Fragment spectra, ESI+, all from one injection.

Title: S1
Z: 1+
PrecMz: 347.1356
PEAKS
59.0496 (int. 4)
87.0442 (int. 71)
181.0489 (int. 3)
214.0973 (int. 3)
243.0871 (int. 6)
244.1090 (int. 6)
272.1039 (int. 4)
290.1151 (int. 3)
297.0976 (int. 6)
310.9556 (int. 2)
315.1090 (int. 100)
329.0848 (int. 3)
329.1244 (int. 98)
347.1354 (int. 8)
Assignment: C16H19N4O5+; most likely C16H18N4O5 as [M+H]+. No structure assigned. Estimated probability 0.91. RT = 301 s.
Peaks:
- m/z 347.1354 C16H19N4O5+ (precursor)
- m/z 329.1244 C16H17N4O4+ (loss of H2O)
- m/z 315.1090 C15H15N4O4+ (loss of CH4O)
- m/z 297.0976 C15H13N4O3+ (loss of CH6O2)
- m/z 272.1039 C14H14N3O3+ (loss of C2H5NO2)
- m/z 244.1090 C13H14N3O2+
- m/z 243.0871 C12H11N4O2+
- m/z 87.0442 C4H7O2+
- m/z 59.0496 C3H7O+

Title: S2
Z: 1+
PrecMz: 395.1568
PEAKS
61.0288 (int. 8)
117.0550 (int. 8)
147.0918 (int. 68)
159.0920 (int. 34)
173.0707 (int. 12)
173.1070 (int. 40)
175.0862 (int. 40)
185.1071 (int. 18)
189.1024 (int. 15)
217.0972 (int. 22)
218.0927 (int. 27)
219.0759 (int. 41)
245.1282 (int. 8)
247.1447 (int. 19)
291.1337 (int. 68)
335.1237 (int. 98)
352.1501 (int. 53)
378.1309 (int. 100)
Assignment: C17H23N4O7+; most likely C17H22N4O7 as [M+H]+. No structure assigned. Estimated probability 0.91. RT = 304 s.
Candidates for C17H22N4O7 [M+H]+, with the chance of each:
- Cc1cc2nc(C(=O)NC(N)=O)c(=O)n(CC(O)C(O)C(O)CO)c2cc1C (in silico) 11%
- none of these 89%
Peaks:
- m/z 378.1309 C17H20N3O7+ (loss of NH3)
- m/z 352.1501 C16H22N3O6+ (loss of HNCO)
- m/z 335.1237 C16H19N2O6+ (loss of CH4N2O)
- m/z 291.1337 C15H19N2O4+
- m/z 247.1447 C14H19N2O2+
- m/z 245.1282 C14H17N2O2+
- m/z 219.0759 C11H11N2O3+
- m/z 218.0927 C11H12N3O2+
- m/z 217.0972 C12H13N2O2+
- m/z 189.1024 C11H13N2O+
- m/z 185.1071 C12H13N2+
- m/z 175.0862 C10H11N2O+
- m/z 173.1070 C11H13N2+
- m/z 173.0707 C10H9N2O+
- m/z 159.0920 C10H11N2+
- m/z 147.0918 C9H11N2+
- m/z 117.0550 C5H9O3+
- m/z 61.0288 C2H5O2+

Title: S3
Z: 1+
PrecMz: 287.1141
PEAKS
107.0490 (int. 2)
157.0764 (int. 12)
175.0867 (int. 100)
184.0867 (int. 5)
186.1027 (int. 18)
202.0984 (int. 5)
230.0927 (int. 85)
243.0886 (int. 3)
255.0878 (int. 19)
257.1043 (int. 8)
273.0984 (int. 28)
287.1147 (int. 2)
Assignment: C14H15N4O3+; most likely C14H14N4O3 as [M+H]+. No structure assigned. Likely class: Pteridines and derivatives. Estimated probability 0.96. RT = 344 s.
Candidates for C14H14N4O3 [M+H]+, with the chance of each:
- 10-(methoxymethyl)-7,8-dimethylbenzo[g]pteridine-2,4-dione, COCn1c2nc(=O)[nH]c(=O)c-2nc2cc(C)c(C)cc21 32%
- 10-(2-hydroxyethyl)-7,8-dimethylbenzo[g]pteridine-2,4-dione, Cc1cc2nc3c(=O)[nH]c(=O)nc-3n(CCO)c2cc1C 8%
- COCn1c(=O)nc(O)c2nc3cc(C)c(C)cc3nc21 (in silico) 4%
- Cc1cc2c(cc1C)[n+]([O-])c1c(=O)n(C)c(=O)nc-1n2C 3%
- none of these 53%
Peaks:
- m/z 287.1147 C14H15N4O3+ (precursor)
- m/z 273.0984 C13H13N4O3+ (loss of CH2)
- m/z 257.1043 C13H13N4O2+ (loss of CH2O)
- m/z 255.0878 C13H11N4O2+ (loss of CH4O)
- m/z 230.0927 C12H12N3O2+ (loss of C2H3NO)
- m/z 202.0984 C11H12N3O+ (loss of C3H3NO2)
- m/z 186.1027 C11H12N3+
- m/z 184.0867 C11H10N3+
- m/z 175.0867 C10H11N2O+
- m/z 157.0764 C10H9N2+

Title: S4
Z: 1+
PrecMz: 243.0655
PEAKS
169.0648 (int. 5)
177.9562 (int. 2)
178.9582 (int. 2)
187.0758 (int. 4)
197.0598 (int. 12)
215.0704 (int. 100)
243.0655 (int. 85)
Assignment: C14H11O4+; most likely C14H10O4 as [M+H]+. No structure assigned. Estimated probability 0.85. RT = 429 s.
Candidates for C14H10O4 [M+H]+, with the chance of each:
- Moracin M, Oc1cc(O)cc(-c2cc3ccc(O)cc3o2)c1 39%
- piceatannolquinone, O=C1C=CC(C=Cc2cc(O)cc(O)c2)=CC1=O 10%
- none of these 51%
Peaks:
- m/z 243.0655 C14H11O4+ (precursor)
- m/z 215.0704 C13H11O3+ (loss of CO)
- m/z 197.0598 C13H9O2+ (loss of CH2O2)
- m/z 169.0648 C12H9O+ (loss of C2H2O3)

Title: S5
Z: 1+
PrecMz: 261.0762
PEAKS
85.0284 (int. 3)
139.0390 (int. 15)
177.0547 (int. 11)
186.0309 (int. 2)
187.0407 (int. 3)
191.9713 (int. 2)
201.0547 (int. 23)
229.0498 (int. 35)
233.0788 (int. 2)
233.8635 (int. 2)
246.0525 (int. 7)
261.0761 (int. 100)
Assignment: Ion formula C14H13O5+; adduct and structure open. Estimated probability 0.99. RT = 435 s.
Peaks:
- m/z 261.0761 C14H13O5+ (precursor)
- m/z 246.0525 C13H10O5+•
- m/z 229.0498 C13H9O4+ (loss of CH4O)
- m/z 201.0547 C12H9O3+ (loss of C2H4O2)
- m/z 177.0547 C10H9O3+ (loss of C4H4O2)
- m/z 139.0390 C7H7O3+
- m/z 85.0284 C4H5O2+

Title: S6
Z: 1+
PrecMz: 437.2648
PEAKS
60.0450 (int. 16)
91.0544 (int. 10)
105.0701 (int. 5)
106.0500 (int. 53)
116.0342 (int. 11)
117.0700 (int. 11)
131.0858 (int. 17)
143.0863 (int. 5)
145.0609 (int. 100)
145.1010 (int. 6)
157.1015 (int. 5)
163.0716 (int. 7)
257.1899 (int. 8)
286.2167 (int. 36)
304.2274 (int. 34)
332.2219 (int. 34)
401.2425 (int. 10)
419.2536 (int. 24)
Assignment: Ion formula C23H37N2O6+; adduct and structure open. Likely class: Carboxylic acids and derivatives. Estimated probability 0.93. RT = 618 s.
Peaks:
- m/z 419.2536 C23H35N2O5+ (loss of H2O)
- m/z 332.2219 C20H30NO3+
- m/z 304.2274 C19H30NO2+
- m/z 286.2167 C19H28NO+
- m/z 257.1899 C18H25O+
- m/z 163.0716 C5H11N2O4+
- m/z 157.1015 C12H13+
- m/z 145.1010 C11H13+
- m/z 145.0609 C5H9N2O3+
- m/z 143.0863 C11H11+
- m/z 131.0858 C10H11+
- m/z 117.0700 C9H9+
- m/z 116.0342 C4H6NO3+
- m/z 106.0500 C3H8NO3+
- m/z 105.0701 C8H9+
- m/z 91.0544 C7H7+
- m/z 60.0450 C2H6NO+

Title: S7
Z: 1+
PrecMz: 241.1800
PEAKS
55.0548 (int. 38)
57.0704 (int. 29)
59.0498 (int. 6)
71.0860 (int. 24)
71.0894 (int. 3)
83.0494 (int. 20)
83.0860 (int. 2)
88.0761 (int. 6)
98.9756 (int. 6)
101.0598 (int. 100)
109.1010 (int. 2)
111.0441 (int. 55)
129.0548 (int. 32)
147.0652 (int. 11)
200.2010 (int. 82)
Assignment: Ion formula C14H25O3+; adduct and structure open. This ion alone may not settle the call. Estimated probability 0.97. RT = 646 s.
Peaks:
- m/z 129.0548 C6H9O3+
- m/z 111.0441 C6H7O2+
- m/z 101.0598 C5H9O2+
- m/z 83.0494 C5H7O+
- m/z 71.0860 C5H11+
- m/z 59.0498 C3H7O+
- m/z 57.0704 C4H9+
- m/z 55.0548 C4H7+

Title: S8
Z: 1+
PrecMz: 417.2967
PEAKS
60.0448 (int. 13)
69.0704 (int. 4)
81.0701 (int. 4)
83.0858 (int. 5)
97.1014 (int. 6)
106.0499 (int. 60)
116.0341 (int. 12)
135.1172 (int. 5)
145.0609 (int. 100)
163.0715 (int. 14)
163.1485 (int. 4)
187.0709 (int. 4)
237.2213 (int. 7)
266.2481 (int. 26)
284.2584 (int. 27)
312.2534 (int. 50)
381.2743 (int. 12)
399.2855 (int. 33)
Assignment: C21H41N2O6+; most likely C21H40N2O6 as [M+H]+. No structure assigned. Likely class: Carboxylic acids and derivatives. Estimated probability 0.99. RT = 656 s.
Candidates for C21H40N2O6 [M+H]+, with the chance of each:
- CCCCCCCCCCCCCC(O)CC(=O)NCC(=O)NC(CO)C(=O)O (in silico) 15%
- CC(C)CCCCCCCCCCC(O)CC(=O)NCC(=O)NC(CO)C(=O)O (in silico) 6%
- none of these 79%
Peaks:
- m/z 399.2855 C21H39N2O5+ (loss of H2O)
- m/z 381.2743 C21H37N2O4+ (loss of 2 H2O)
- m/z 312.2534 C18H34NO3+
- m/z 284.2584 C17H34NO2+
- m/z 266.2481 C17H32NO+
- m/z 237.2213 C16H29O+
- m/z 187.0709 C7H11N2O4+
- m/z 163.0715 C5H11N2O4+
- m/z 145.0609 C5H9N2O3+
- m/z 135.1172 C10H15+
- m/z 116.0341 C4H6NO3+
- m/z 106.0499 C3H8NO3+
- m/z 97.1014 C7H13+
- m/z 83.0858 C6H11+
- m/z 81.0701 C6H9+
- m/z 69.0704 C5H9+
- m/z 60.0448 C2H6NO+

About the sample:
Sample origin: Bacteroides ovatus
MS platform: Q Exactive
This injection: material: bacterial culture; time: 120 h; extract: methanol-water 1:1; method: reverse phase C18, positive mode, Q Exactive; medium: PBS 1x enriched with chemical compounds; setting: anaerobic
Study: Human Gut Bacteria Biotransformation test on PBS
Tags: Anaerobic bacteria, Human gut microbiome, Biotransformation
